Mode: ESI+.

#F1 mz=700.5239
- 57.0705; 24 C4H9+
- 59.0496; 7 C3H7O+
- 71.0859; 24 C5H11+
- 73.0288; 100 C3H5O2+
- 82.9091; 4
- 85.1014; 22 C6H13+
- 89.0600; 51 C4H9O2+
- 91.9234; 4
- 117.0912; 5 C6H13O2+
- 133.0860; 26 C6H13O3+
- 134.9280; 6
- 177.1118; 5 C8H17O4+
- 205.1074; 8 C9H17O5+
- 288.7209; 5
- 351.1329; 5
- 493.2478; 5
- 578.9186; 5
- 700.5138; 5 precursor
Assignment: Likely formula C35H70O12 ([M+NH4]+, ion C35H74NO12+). Confidence 0.94. RT = 5.7 min.
Chance of each structure for C35H70O12 [M+NH4]+: CCCCCCCCCCCCOCCOCCOCCOCCOCCOCCOCCOCCOCCOCCC(=O)OCC 0.10 | CCCCCCCCCCCCCOCCOCCOCCOCCOCCOCCOCCOCCOCCOCCC(=O)OC 0.07 | none of these 0.83

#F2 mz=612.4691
- 57.0704; 26 C4H9+
- 71.0858; 29 C5H11+
- 73.0288; 100 C3H5O2+
- 73.0652; 3
- 73.9876; 2
- 74.0324; 3
- 77.9111; 2
- 85.1015; 21 C6H13+
- 87.0440; 3
- 89.0599; 79 C4H9O2+
- 90.0636; 3
- 98.9357; 3
- 115.0280; 2
- 117.0906; 3
- 133.0860; 46 C6H13O3+
- 160.8204; 2
- 177.1122; 10 C8H17O4+
- 205.1076; 11 C9H17O5+
- 254.1282; 3
- 283.2843; 3
- 371.2247; 10
- 447.3482; 5
- 566.3091; 3
Assignment: Likely formula C31H62O10 ([M+NH4]+, ion C31H66NO10+). Confidence 0.97. RT = 5.8 min

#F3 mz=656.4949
- 56.0472; 3
- 57.0704; 16 C4H9+
- 59.0497; 6 C3H7O+
- 71.0858; 18 C5H11+
- 73.0287; 100 C3H5O2+
- 85.1011; 8 C6H13+
- 89.0598; 50 C4H9O2+
- 117.0907; 6 C6H13O2+
- 121.9654; 4
- 133.0858; 28 C6H13O3+
- 177.1125; 9 C8H17O4+
- 204.0868; 4 C8H14NO5+
- 297.7068; 4
- 351.9533; 5
- 542.1463; 4
- 552.8600; 5
- 645.8820; 4
Assignment: Likely formula C33H66O11 ([M+NH4]+, ion C33H70NO11+). Confidence 0.92. RT = 5.8 min.
Chance of each structure for C33H66O11 [M+NH4]+: CCCCCCCCCCCCCOCCOCCOCCOCCOCCOCCOCCOCCOCCC(=O)OC 0.05 | CCCCCCCCCCCCCOCCOCCOCCOCCOCCOCCOCCOCCOCCOC(C)=O 0.05 | CCCCCCCCCCOCCOCCOCCOCCOCCOCCOCCOCCOCCC(=O)OC(C)(C)C 0.03 | none of these 0.87

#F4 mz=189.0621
- 60.0449; 12 C2H6NO+
- 61.0400; 6
- 66.0344; 7 C4H4N+
- 78.9307; 4
- 84.0446; 15 C4H6NO+
- 87.0191; 38 C2H3N2O2+
- 103.0500; 6 C3H7N2O2+
- 104.0455; 52
- 107.0604; 40
- 108.0552; 4
- 116.9513; 5
- 117.9526; 2
- 118.9494; 24
- 118.9671; 4
- 119.9568; 17
- 119.9677; 6
- 119.9753; 2
- 120.9651; 24
- 121.9730; 24
- 123.9642; 4
- 125.0711; 34
- 129.0297; 8 C4H5N2O3+
- 130.0248; 100 C3H4N3O3+
- 135.9625; 4
- 136.9601; 18
- 137.9675; 5
- 143.9805; 5
- 147.0515; 24
- 147.0921; 2
- 148.0870; 14
- 149.0704; 4
- 149.0820; 4
- 165.9627; 10
- 172.0871; 4
- 173.0824; 5
Assignment: Likely formula C5H8N4O4 ([M+H]+, ion C5H9N4O4+). Confidence 0.97. RT = 5.8 min

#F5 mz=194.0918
- 68.0500; 5 C4H6N+
- 85.0399; 10 C3H5N2O+
- 89.0598; 47
- 96.0445; 4 C5H6NO+
- 99.0557; 4 C4H7N2O+
- 109.0762; 5 C6H9N2+
- 110.0714; 5 C5H8N3+
- 111.0553; 10 C5H7N2O+
- 112.0509; 4 C4H6N3O+
- 124.0871; 4 C6H10N3+
- 125.0712; 5 C6H9N2O+
- 125.0819; 4
- 126.0663; 32 C5H8N3O+
- 133.0857; 15
- 134.0713; 5 C7H8N3+
- 135.0554; 9 C7H7N2O+
- 135.0920; 13 C8H11N2+
- 136.0505; 13 C6H6N3O+
- 136.0869; 100 C7H10N3+
- 149.0713; 11 C8H9N2O+
- 150.0661; 21 C7H8N3O+
- 150.1024; 20 C8H12N3+
- 151.0866; 14 C8H11N2O+
- 151.0979; 21
- 152.0820; 53 C7H10N3O+
- 153.0658; 13 C7H9N2O2+
- 153.0773; 40
- 153.1026; 9
- 153.1139; 11
- 154.0614; 12 C6H8N3O2+
- 176.0819; 15 C9H10N3O+
- 177.0659; 11 C9H9N2O2+
- 177.0786; 4
- 177.1011; 4
- 178.0980; 34
- 194.0922; 31 precursor
Assignment: Best ion formula, uncertain: C9H12N3O2+. Confidence 0.85. RT = 5.9 min

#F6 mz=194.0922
- 59.0497; 5 C3H7O+
- 89.0599; 66
- 96.0443; 6 C5H6NO+
- 99.0551; 6 C4H7N2O+
- 109.0763; 11 C6H9N2+
- 110.0710; 4
- 111.0554; 6 C5H7N2O+
- 126.0661; 26 C5H8N3O+
- 132.0066; 5
- 132.9906; 4
- 133.0858; 17
- 134.0709; 3
- 135.0552; 10 C7H7N2O+
- 135.0918; 14 C8H11N2+
- 136.0507; 11 C6H6N3O+
- 136.0870; 100 C7H10N3+
- 142.0206; 4
- 150.0660; 16 C7H8N3O+
- 150.1026; 14 C8H12N3+
- 151.0866; 12 C8H11N2O+
- 151.0979; 17
- 152.0821; 57 C7H10N3O+
- 153.0660; 10 C7H9N2O2+
- 153.0773; 37
- 153.1022; 4
- 153.1140; 11
- 154.0611; 5 C6H8N3O2+
- 175.0866; 5
- 175.9969; 4
- 176.0822; 13 C9H10N3O+
- 176.1169; 4
- 177.0648; 4
- 177.0782; 6
- 178.0614; 4 C8H8N3O2+
- 178.0975; 28
- 194.0921; 28 precursor
Assignment: Composition C9H12N3O2+; not identified further. Confidence 0.98. RT = 6.8 min

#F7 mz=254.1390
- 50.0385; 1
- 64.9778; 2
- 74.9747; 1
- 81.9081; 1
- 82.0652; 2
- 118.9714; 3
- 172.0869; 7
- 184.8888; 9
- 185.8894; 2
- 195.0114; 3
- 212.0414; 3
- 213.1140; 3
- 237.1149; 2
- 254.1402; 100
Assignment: Unassigned. RT = 7.6 min

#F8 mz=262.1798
- 57.0704; 8 C4H9+
- 58.0657; 19 C3H8N+
- 59.0608; 2
- 90.9768; 4
- 118.0862; 2 C5H12NO2+
- 121.9661; 1
- 123.0440; 1
- 124.0868; 5
- 138.1027; 4
- 144.9827; 1
- 149.0598; 2 C9H9O2+
- 155.9750; 3
- 162.9921; 1
- 164.1074; 1
- 165.0912; 2 C10H13O2+
- 176.0816; 1
- 179.1064; 1 C11H15O2+
- 181.0028; 1
- 189.0912; 6 C12H13O2+
- 194.0115; 1
- 196.0066; 1
- 202.1349; 1
- 203.0923; 1
- 204.1122; 1
- 205.1218; 2 C13H17O2+
- 206.1180; 2 C12H16NO2+
- 217.1596; 1 C15H21O+
- 220.1694; 1
- 221.1540; 1 C14H21O2+
- 238.9501; 1
- 244.1197; 2
- 245.1542; 4 C16H21O2+
- 262.1800; 100 precursor
Assignment: Composition C16H24NO2+; not identified further. Confidence 1.00. RT = 7.7 min

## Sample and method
Instrument: Q Exactive
Preparation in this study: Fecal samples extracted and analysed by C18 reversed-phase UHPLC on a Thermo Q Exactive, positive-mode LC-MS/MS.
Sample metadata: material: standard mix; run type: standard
Title: ONR MouseStudy
